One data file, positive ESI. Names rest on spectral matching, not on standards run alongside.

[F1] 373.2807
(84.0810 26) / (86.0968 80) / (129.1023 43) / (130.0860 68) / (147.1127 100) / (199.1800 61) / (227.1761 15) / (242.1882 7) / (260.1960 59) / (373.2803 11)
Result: Tentative: isoleucylisoleucyllysine (C18H36N4O4, [M+H]+), CCC(C)C(N)C(=O)NC(C(=O)NC(CCCCN)C(=O)O)C(C)CC, or a close isomer. Compound class: Polypeptides. Retention 33 s.
Annotated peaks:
m/z 84.0810 C5H10N+
m/z 86.0968 C5H12N+
m/z 129.1023 C6H13N2O+
m/z 130.0860 C6H12NO2+
m/z 147.1127 C6H15N2O2+
m/z 199.1800 C11H23N2O+ loss of C7H14N2O3
m/z 227.1761 C12H23N2O2+ loss of C6H14N2O2
m/z 260.1960 C12H26N3O3+ loss of C6H11NO
m/z 373.2803 precursor

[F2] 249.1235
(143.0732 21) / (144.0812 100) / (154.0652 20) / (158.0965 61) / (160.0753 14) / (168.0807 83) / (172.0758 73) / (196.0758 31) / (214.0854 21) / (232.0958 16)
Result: Likely formula C13H16N2O3 ([M+H]+, ion C13H17N2O3+). Estimated probability 0.82. Retention 68 s.
Candidates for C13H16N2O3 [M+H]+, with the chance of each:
26% 2-amino-3-[2-(2-hydroxyethyl)-1H-indol-3-yl]propanoic acid, NC(Cc1c(CCO)[nH]c2ccccc12)C(=O)O
6% NC(CC12COCC1Nc1ccccc12)C(=O)O
4% NC(CC12CCOC1Nc1ccccc12)C(=O)O
4% NC(CC12OCCC1Nc1ccccc12)C(=O)O
60% something else
Annotated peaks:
m/z 143.0732 C10H9N+•
m/z 144.0812 C10H10N+ loss of C3H7NO3
m/z 154.0652 C11H8N+ loss of C2H9NO3
m/z 158.0965 C11H12N+ loss of C2H5NO3
m/z 160.0753 C10H10NO+ loss of C3H7NO2
m/z 168.0807 C12H10N+ loss of CH7NO3
m/z 172.0758 C11H10NO+ loss of C2H7NO2
m/z 196.0758 C13H10NO+ loss of 2 H2O + NH3
m/z 214.0854 C13H12NO2+ loss of H2O + NH3

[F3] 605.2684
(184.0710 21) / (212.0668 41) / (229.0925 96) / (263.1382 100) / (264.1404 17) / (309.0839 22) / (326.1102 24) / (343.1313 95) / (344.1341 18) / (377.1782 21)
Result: Likely formula C26H36N8O9 ([M+H]+, ion C26H37N8O9+). Class: Polypeptides. Estimated probability 0.91. Retention 164 s.
Candidates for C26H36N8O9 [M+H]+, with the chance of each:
23% NC(=O)CC(N)C(=O)NC(CC(N)=O)C(=O)NC(CC(N)=O)C(=O)N1CCCC1C(=O)NC(Cc1ccccc1)C(=O)O (in silico)
77% something else
Annotated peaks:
m/z 184.0710 C7H10N3O3+
m/z 212.0668 C8H10N3O4+
m/z 326.1102 C12H16N5O6+
m/z 377.1782 C13H25N6O7+

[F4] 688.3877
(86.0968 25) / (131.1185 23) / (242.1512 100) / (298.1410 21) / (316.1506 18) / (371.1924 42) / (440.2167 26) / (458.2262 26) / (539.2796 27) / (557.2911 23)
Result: Likely formula C30H53N7O11 ([M+H]+, ion C30H54N7O11+). Estimated probability 0.94. Retention 187 s.
Annotated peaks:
m/z 86.0968 C5H12N+
m/z 131.1185 C6H15N2O+
m/z 316.1506 C13H22N3O6+
m/z 440.2167 C21H32N2O8+•
m/z 539.2796 C21H41N5O11+•

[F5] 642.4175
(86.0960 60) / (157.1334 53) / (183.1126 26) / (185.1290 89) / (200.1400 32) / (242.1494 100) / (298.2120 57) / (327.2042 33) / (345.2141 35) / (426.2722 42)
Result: Likely formula C30H55N7O8 ([M+H]+, ion C30H56N7O8+). Class: Carboxylic acids and derivatives. Estimated probability 0.97. Retention 215 s.
Annotated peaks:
m/z 86.0960 C5H12N+
m/z 157.1334 C8H17N2O+
m/z 183.1126 C9H15N2O2+
m/z 185.1290 C9H17N2O2+
m/z 200.1400 C9H18N3O2+
m/z 242.1494 C11H20N3O3+
m/z 298.2120 C15H28N3O3+
m/z 327.2042 C17H29NO5+•
m/z 345.2141 C15H29N4O5+
m/z 426.2722 C20H36N5O5+

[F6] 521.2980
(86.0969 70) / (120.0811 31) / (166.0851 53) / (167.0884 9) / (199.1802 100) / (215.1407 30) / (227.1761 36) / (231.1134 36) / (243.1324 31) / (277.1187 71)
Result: Likely formula C26H40N4O7 ([M+H]+, ion C26H41N4O7+). Estimated probability 0.98. Retention 218 s.
Candidates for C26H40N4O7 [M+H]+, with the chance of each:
11% CCC(C)C(N)C(=O)NC(C(=O)NC(CCC(=O)O)C(=O)NC(Cc1ccccc1)C(=O)O)C(C)CC (in silico)
4% CCC(C)C(N)C(=O)NC(CC(C)C)C(=O)NC(CCC(=O)O)C(=O)NC(Cc1ccccc1)C(=O)O (in silico)
4% CCC(C)C(NC(=O)C(N)CC(C)C)C(=O)NC(CCC(=O)O)C(=O)NC(Cc1ccccc1)C(=O)O (in silico)
81% something else
Annotated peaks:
m/z 86.0969 C5H12N+
m/z 120.0811 C8H10N+
m/z 166.0851 C7H10N4O+•
m/z 199.1802 C11H23N2O+
m/z 227.1761 C12H23N2O2+
m/z 231.1134 C13H15N2O2+
m/z 277.1187 C14H17N2O4+

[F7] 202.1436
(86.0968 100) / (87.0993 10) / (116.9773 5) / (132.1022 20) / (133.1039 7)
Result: Composition C10H20NO3+; not identified further. Estimated probability 1.00. Retention 220 s.
Candidates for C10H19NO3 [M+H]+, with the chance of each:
6% 2-(butanoylamino)hexanoic acid, CCCCC(NC(=O)CCC)C(=O)O
4% C4:0 N-Acyl Leucine, CCCC(=O)NC(CC(C)C)C(=O)O
90% something else
Annotated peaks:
m/z 86.0968 C5H12N+ loss of C5H8O3
m/z 132.1022 C6H14NO2+ loss of C4H6O

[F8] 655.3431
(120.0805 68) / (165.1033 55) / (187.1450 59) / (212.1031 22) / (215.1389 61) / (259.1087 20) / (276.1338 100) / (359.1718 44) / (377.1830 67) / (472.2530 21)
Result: Likely formula C33H46N6O8 ([M+H]+, ion C33H47N6O8+). Class: Carboxylic acids and derivatives. Estimated probability 0.99. Retention 227 s.
Candidates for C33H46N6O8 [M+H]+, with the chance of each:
13% CCC(C)C(NC(=O)C(NC(=O)C(CCC(N)=O)NC(=O)C(N)Cc1ccccc1)C(C)O)C(=O)NC(Cc1ccccc1)C(=O)O (in silico)
8% CC(C)CC(NC(=O)C(NC(=O)C(CCC(N)=O)NC(=O)C(N)Cc1ccccc1)C(C)O)C(=O)NC(Cc1ccccc1)C(=O)O (in silico)
79% something else
Annotated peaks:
m/z 120.0805 C8H10N+
m/z 165.1033 C9H13N2O+
m/z 187.1450 C9H19N2O2+
m/z 212.1031 C9H14N3O3+
m/z 215.1389 C10H19N2O3+
m/z 259.1087 C14H15N2O3+
m/z 276.1338 C14H18N3O3+
m/z 359.1718 C18H23N4O4+
m/z 377.1830 C18H25N4O5+
m/z 472.2530 C21H36N4O8+•

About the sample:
Species: Acinonyx jubatus
Acquired on: maXis
Health: unhealthy (liver necrosis syndrome or other condition)
Material: feces
Study: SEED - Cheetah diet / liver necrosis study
